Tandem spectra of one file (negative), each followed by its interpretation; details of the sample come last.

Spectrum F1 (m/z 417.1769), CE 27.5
strong (>30%): 59.0138 [C2H3O2-]
medium (5-30%): 181.0510 [C9H9O4-] 166.0274 [C8H6O4-•] 113.0246 [C5H5O3-] 101.0244 [C4H5O3-] 89.0243 [C3H5O3-] 85.0294 [C4H5O2-] 73.0295 [C3H5O2-] 71.0138 [C3H3O2-]
weak (<5%): 70.1020
-> Ion C19H29O10-, likely [M-H]- of C19H30O10; structure open.

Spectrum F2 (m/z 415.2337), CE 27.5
strong (>30%): 59.0138 [C2H3O2-]
medium (5-30%): 71.0138 [C3H3O2-]
weak (<5%): 267.1234 223.1339 [C13H19O3-] 165.0401 161.0454 113.0244 101.0244 [C4H5O3-] 89.0244 85.0295 [C4H5O2-]
-> The ion is C21H35O8-.

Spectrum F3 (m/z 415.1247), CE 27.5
strong (>30%): 209.0454 [C10H9O5-] 167.0349 [C8H7O4-] 151.0401 [C8H7O3-] 59.0138 [C2H3O2-]
medium (5-30%): 269.0667 [C12H13O7-] 239.0555 181.0507 [C9H9O4-] 166.0271 123.0451 [C7H7O2-] 85.0295 [C4H5O2-]
-> Ion C18H23O11-, likely [M-H]- of C18H24O11; structure open.

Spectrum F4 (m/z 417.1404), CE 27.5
strong (>30%): 183.1026 [C10H15O3-] 59.0138 [C2H3O2-]
medium (5-30%): 331.1394 147.0298 [C5H7O5-] 139.1129 [C9H15O-] 129.0195 [C5H5O4-] 103.0037 [C3H3O4-] 69.0347 [C4H5O-] 61.9884 57.0345 [C3H5O-]
-> Ion C18H25O11-, likely [M-H]- of C18H26O11; structure open.

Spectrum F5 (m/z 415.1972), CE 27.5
strong (>30%): 415.1972 [C20H31O9- precursor] 101.0244 [C4H5O3-] 73.0294 [C3H5O2-] 71.0138 [C3H3O2-] 59.0138 [C2H3O2-]
medium (5-30%): 373.1864 [C18H29O8-] 161.0455 [C6H9O5-] 113.0245 [C5H5O3-] 89.0244 [C3H5O3-] 83.0138 [C4H3O2-]
-> Ion C20H31O9-, likely [M-H]- of C20H32O9; structure open.

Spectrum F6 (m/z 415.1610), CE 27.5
strong (>30%): 223.1339 [C13H19O3-] 165.0404 [C5H9O6-] 85.0295 [C4H5O2-] 59.0138 [C2H3O2-]
medium (5-30%): 415.1596 [C19H27O10- precursor] 267.1238 [C14H19O5-] 147.0297 [C5H7O5-] 87.0088 [C3H3O3-] 75.0087 [C2H3O3-] 71.0138 [C3H3O2-]
-> Ion C19H27O10-, likely [M-H]- of C19H28O10; structure open.

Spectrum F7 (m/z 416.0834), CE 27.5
strong (>30%): 191.0561 [C7H11O6-]
medium (5-30%): 353.0879 85.0296 [C4H5O2-] 61.9883
weak (<5%): 192.0595 93.0346
-> Ion formula probably C16H18NO12-.

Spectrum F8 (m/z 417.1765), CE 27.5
strong (>30%): 195.1025 [C11H15O3-] 101.0244 [C4H5O3-] 73.0294 [C3H5O2-] 71.0138 [C3H3O2-] 59.0138 [C2H3O2-]
medium (5-30%): 417.1753 [C19H29O10- precursor] 161.0457 [C6H9O5-] 113.0245 [C5H5O3-] 85.0295 [C4H5O2-] 83.0138 [C4H3O2-]
-> The ion is C19H29O10-.

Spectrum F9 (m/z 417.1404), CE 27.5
strong (>30%): 125.0246 [C6H5O3-] 103.0402 [C4H7O3-] 101.0245 [C4H5O3-] 89.0245 [C3H5O3-] 71.0138 [C3H3O2-] 59.0138 [C2H3O2-]
medium (5-30%): 163.0612 [C6H11O5-] 109.0296 [C6H5O2-] 85.0296 [C4H5O2-] 73.0295 [C3H5O2-]
-> Ion C18H25O11-, likely [M-H]- of C18H26O11; structure open.
Candidates for C18H26O11 [M-H]-, with the chance of each: 0.50 CC1OC(OCC2OC(Oc3ccc(O)cc3)C(O)C(O)C2O)C(O)C(O)C1O; 0.50 none of these

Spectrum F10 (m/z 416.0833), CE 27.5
strong (>30%): 353.0876 191.0561 [C7H11O6-] 179.0349 [C9H7O4-] 173.0454 [C7H9O5-] 135.0452 [C8H7O2-]
medium (5-30%): 151.0034 125.0243 [C6H5O3-] 93.0345 [C6H5O-] 85.0294 [C4H5O2-] 61.9883
-> The ion is C16H18NO12-.

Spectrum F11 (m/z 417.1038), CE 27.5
strong (>30%): 417.1038 [C17H21O12- precursor] 309.0615 [C14H13O8-] 297.0615 [C13H13O8-] 279.0510 [C13H11O7-] 267.0510 [C12H11O7-] 249.0403 [C12H9O6-] 221.0454 [C11H9O5-] 209.0454 [C10H9O5-]
medium (5-30%): 251.0564 [C12H11O6-] 167.0350 [C8H7O4-]
-> Ion C17H21O12-, likely [M-H]- of C17H22O12; structure open.

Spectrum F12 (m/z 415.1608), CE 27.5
strong (>30%): 415.1608 [C19H27O10- precursor] 223.1337 [C13H19O3-] 59.0138 [C2H3O2-]
medium (5-30%): 267.1236 [C14H19O5-] 165.0404 [C5H9O6-] 101.0243 [C4H5O3-] 89.0244 [C3H5O3-] 85.0294 [C4H5O2-] 75.0087 [C2H3O3-] 71.0139 [C3H3O2-]
-> Ion C19H27O10-, likely [M-H]- of C19H28O10; structure open.

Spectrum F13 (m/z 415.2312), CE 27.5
strong (>30%): 337.2172 [C23H29O2-] 77.0067 [C2H5OS-]
medium (5-30%): 415.2312 [C25H35O3S- precursor] 338.2206 74.9911 [C2H3OS-]
weak (<5%): 309.2220 191.0560 187.1131 61.9883
-> The ion is C25H35O3S-.

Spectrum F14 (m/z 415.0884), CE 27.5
strong (>30%): 415.0879 [C17H19O12- precursor] 295.0460 [C13H11O8-] 265.0354 [C12H9O7-] 235.0248 [C11H7O6-]
medium (5-30%): 355.0673 [C15H15O10-] 325.0566 [C14H13O9-] 193.0143 [C9H5O5-] 167.0349 [C8H7O4-] 107.0140 83.0139 [C4H3O2-]
-> The ion is C17H19O12-.

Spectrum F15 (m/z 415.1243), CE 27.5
strong (>30%): 415.1251 [C18H23O11- precursor] 168.0063 [C7H4O5-•] 149.9958 125.0244 [C6H5O3-]
medium (5-30%): 311.0559 [C17H11O6-] 283.0611 [C16H11O5-] 124.0166 [C6H4O3-•] 101.0244 [C4H5O3-] 71.0138 [C3H3O2-] 59.0138 [C2H3O2-]
-> Ion C18H23O11-, likely [M-H]- of C18H24O11; structure open.

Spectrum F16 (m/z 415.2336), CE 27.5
strong (>30%): 59.0138 [C2H3O2-]
weak (<5%): 125.0244 85.0295 71.0138
-> The ion is C21H35O8-.

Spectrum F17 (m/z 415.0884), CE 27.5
strong (>30%): 415.0854 [C17H19O12- precursor] 295.0460 [C13H11O8-] 265.0353 [C12H9O7-] 235.0247 [C11H7O6-] 167.0350 [C8H7O4-] 59.0138 [C2H3O2-]
medium (5-30%): 355.0671 [C15H15O10-] 193.0142 [C9H5O5-] 123.0453 [C7H7O2-] 107.0140
-> The ion is C17H19O12-.

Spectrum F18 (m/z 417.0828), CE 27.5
strong (>30%): 129.0194 [C5H5O4-] 121.0295 [C7H5O2-] 85.0295 [C4H5O2-]
medium (5-30%): 251.0562 [C12H11O6-] 173.0090 [C6H5O6-] 111.0088 [C5H3O3-] 101.0244 [C4H5O3-] 71.0138 [C3H3O2-] 59.0138 [C2H3O2-] 57.0345 [C3H5O-]
-> Ion C20H17O10-, likely [M-H]- of C20H18O10; structure open.

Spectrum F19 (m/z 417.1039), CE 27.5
strong (>30%): 417.1031 [C17H21O12- precursor] 297.0614 [C13H13O8-] 279.0511 [C13H11O7-] 267.0508 [C12H11O7-] 249.0405 [C12H9O6-] 221.0456 [C11H9O5-] 209.0454 [C10H9O5-] 167.0353 [C8H7O4-]
medium (5-30%): 309.0615 [C14H13O8-] 251.0563 [C12H11O6-]
-> The ion is C17H21O12-.

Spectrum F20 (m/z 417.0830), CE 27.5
strong (>30%): 121.0296 [C7H5O2-] 101.0245 [C4H5O3-] 89.0245 [C3H5O3-] 85.0296 [C4H5O2-] 71.0139 [C3H3O2-] 59.0139 [C2H3O2-]
medium (5-30%): 161.0456 [C6H9O5-] 129.0196 [C5H5O4-] 119.0350 [C4H7O4-] 113.0246 [C5H5O3-]
-> Ion C20H17O10-, likely [M-H]- of C20H18O10; structure open.

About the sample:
Study organism: Zanthoxylum armatum
Mass spectrometer: Q Exactive
Project: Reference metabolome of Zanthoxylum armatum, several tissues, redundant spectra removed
